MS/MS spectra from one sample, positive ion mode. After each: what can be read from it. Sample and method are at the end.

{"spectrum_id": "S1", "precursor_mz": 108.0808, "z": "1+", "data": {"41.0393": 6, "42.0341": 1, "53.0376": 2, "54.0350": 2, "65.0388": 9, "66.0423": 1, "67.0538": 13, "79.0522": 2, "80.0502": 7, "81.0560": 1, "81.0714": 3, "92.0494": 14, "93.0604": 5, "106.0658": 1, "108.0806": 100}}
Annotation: [M+H]+ of 2,6-Dimethylpyridine (C7H9N); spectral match. Cc1cccc(C)n1.

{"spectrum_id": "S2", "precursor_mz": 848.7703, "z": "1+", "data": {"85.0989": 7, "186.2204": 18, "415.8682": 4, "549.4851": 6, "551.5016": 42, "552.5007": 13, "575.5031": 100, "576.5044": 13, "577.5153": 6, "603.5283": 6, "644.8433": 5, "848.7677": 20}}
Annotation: Level 3: TG 50:2 | C53H98O6 | [M+NH4]+.

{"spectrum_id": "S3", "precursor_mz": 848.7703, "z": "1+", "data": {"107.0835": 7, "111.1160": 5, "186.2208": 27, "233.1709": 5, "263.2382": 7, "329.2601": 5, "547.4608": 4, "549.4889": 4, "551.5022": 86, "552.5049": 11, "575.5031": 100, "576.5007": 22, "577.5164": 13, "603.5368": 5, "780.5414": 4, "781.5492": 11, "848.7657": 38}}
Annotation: Ion formula C53H102NO6+; adduct and structure open. Likely class: Glycerolipids. Confidence 0.99.

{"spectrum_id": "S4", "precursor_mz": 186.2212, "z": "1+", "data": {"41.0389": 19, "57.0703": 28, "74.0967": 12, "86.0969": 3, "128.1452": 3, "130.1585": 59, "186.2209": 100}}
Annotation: Tributylamine, C12H27N, [M+H]+, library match (level 2). SMILES C(CC)CN(CCCC)CCCC No standard was run, so an isomer is possible. Co-elutes with S2, which gives this ion as a fragment: possibly formed in the source.

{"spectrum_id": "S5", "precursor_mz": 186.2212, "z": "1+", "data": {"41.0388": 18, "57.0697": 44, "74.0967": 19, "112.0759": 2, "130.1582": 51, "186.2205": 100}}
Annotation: Ion formula C12H28N+; adduct and structure open. Confidence 1.00.

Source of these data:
Source: Homo sapiens
Acquired on: 6545 Q-TOF LC/MS
Data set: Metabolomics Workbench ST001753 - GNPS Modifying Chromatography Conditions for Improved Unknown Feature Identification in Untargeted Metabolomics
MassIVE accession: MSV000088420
